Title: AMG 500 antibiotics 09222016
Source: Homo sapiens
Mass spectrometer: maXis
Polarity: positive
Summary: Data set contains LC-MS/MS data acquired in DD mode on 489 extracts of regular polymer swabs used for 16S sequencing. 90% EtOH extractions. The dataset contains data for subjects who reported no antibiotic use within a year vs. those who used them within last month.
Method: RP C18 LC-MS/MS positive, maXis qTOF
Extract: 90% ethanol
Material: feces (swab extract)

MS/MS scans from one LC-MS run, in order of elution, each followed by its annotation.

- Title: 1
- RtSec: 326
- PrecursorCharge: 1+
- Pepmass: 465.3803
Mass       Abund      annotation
89.060     999
133.086    707
177.112    202
85.102     200        C6H13+
283.174    188        C12H27O7+
165.092    132        C10H13O2+
465.380    95         C25H53O7+ precursor
99.118     94
183.211    70         C13H27+
107.073    63
113.133    51         C8H17+
195.124    44
271.266    41
117.093    35
315.286    31
Call: C25H53O7+; most likely C25H52O7 as [M+H]+. No structure assigned. Class: Organooxygen compounds. (p = 0.97).
Possible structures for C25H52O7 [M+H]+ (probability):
  CCCCCCCCCCCCCOCCOCCOCCOCCOCCOCCO, p=0.30
  CC(C)CCCCCCCCCCOCCOCCOCCOCCOCCOCCO, p=0.05
  other, p=0.65

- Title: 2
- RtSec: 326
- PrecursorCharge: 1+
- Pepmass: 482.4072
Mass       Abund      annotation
89.060     999
133.087    860
465.382    588        C25H53O7+
177.112    383
283.176    347        C12H27O7+
271.265    189
113.133    120        C8H17+
466.381    100
239.148    100        C10H23O6+
124.080    98
227.237    83         C15H31O+
85.102     81         C6H13+
87.044     63         C4H7O2+
183.209    62         C13H27+
195.122    59         C8H19O5+
155.102    58
421.360    56
107.071    50         C4H11O3+
Call: C25H56NO7+; most likely C25H52O7 as [M+NH4]+. No structure assigned. Class: Organooxygen compounds. (p = 0.97).
Possible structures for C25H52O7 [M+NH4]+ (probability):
  CCCCCCCCCCCCCOCCOCCOCCOCCOCCOCCO, p=0.30
  CC(C)CCCCCCCCCCOCCOCCOCCOCCOCCOCCO, p=0.09
  other, p=0.61

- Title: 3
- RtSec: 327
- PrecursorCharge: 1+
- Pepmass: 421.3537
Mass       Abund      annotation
89.060     999
133.086    533
239.149    435        C10H23O6+
177.113    163
85.102     133        C6H13+
421.355    101        C23H49O6+ precursor
127.148    78         C9H19+
151.098    78
183.211    70         C13H27+
99.117     55         C7H15+
107.070    44
113.134    36         C8H17+
195.120    31
111.119    31
Call: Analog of Laureth-5 (CCCCCCCCCCCCOCCOCCOCCOCCOCCO); mass difference +14.0157, +CH2. So [M+H]+ of C23H48O6. Reads as one more CH2 (methylated form or homolog). The formula is firmer than the structure.

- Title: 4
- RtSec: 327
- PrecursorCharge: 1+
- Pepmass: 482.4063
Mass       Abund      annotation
89.061     999
133.087    692
465.380    436        C25H53O7+
177.112    347
283.175    346        C12H27O7+
466.383    137
85.103     128
271.262    114
102.068    71
99.118     65         C7H15+
127.149    65         C9H19+
183.211    62         C13H27+
113.135    58
87.046     54
83.088     54
155.099    52
421.353    51         C23H49O6+
166.092    50
Call: C25H56NO7+; most likely C25H52O7 as [M+NH4]+. No structure assigned. Class: Organooxygen compounds. (p = 0.98).
Possible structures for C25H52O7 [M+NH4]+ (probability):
  CCCCCCCCCCCCCOCCOCCOCCOCCOCCOCCO, p=0.30
  CC(C)CCCCCCCCCCOCCOCCOCCOCCOCCOCCO, p=0.09
  other, p=0.61

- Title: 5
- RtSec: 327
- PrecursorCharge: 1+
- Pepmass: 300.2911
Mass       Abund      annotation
282.280    999        C18H36NO+
300.289    527        C18H38NO2+ precursor
81.070     308        C6H9+
283.283    264
109.101    196        C8H13+
141.130    143
95.087     130        C7H11+
163.147    103        C12H19+
264.273    103
258.273    94
133.103    93
85.101     88         C6H13+
97.103     87
112.122    83
252.262    83
253.257    81
193.158    79
240.265    79
Call: Ion formula C18H38NO2+; adduct and structure open. (p = 0.95)

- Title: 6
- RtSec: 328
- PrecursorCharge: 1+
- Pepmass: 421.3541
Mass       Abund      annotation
89.061     999
133.086    762
239.148    279        C10H23O6+
85.102     192        C6H13+
177.113    172
151.098    96
421.359    87
183.213    81
113.133    61         C8H17+
90.063     53
227.238    46
99.117     45         C7H15+
127.148    40         C9H19+
271.263    40
195.126    35
134.089    33
97.102     32         C7H13+
83.087     31
Call: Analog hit: Laureth-5 | CCCCCCCCCCCCOCCOCCOCCOCCOCCO | [M+H]+ | delta +14.0157 | +CH2. Likely C23H48O6, observed as [M+H]+. Likely change: one more CH2 (methylated form or homolog). Treat the relationship as a lead only.

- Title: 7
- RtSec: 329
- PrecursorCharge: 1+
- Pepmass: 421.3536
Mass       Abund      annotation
89.061     999
133.086    717
239.148    272        C10H23O6+
85.102     195        C6H13+
177.112    158
151.096    111        C6H15O4+
421.350    106        C23H49O6+ precursor
183.211    97         C13H27+
99.118     70         C7H15+
127.147    66         C9H19+
107.071    65
195.124    65         C8H19O5+
97.101     52         C7H13+
271.265    50
240.154    49
90.065     39
221.140    37
111.118    34
Call: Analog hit: Laureth-5 | CCCCCCCCCCCCOCCOCCOCCOCCOCCO | [M+H]+ | delta +14.0157 | +CH2. So [M+H]+ of C23H48O6. Suggests one more CH2 (methylated form or homolog). The formula is firmer than the structure.

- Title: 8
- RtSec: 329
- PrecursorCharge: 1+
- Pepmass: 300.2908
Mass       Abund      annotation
282.278    999        C18H36NO+
300.290    517        C18H38NO2+ precursor
81.071     297
252.271    213
283.282    200
85.102     181        C6H13+
91.055     149        C7H7+
95.087     140
97.102     140        C7H13+
107.086    128        C8H11+
253.258    119
125.135    118
83.089     104
121.100    104
119.085    102        C9H11+
281.247    97
97.063     93         C6H9O+
284.301    93
Call: Ion formula C18H38NO2+; adduct and structure open. (p = 0.97)
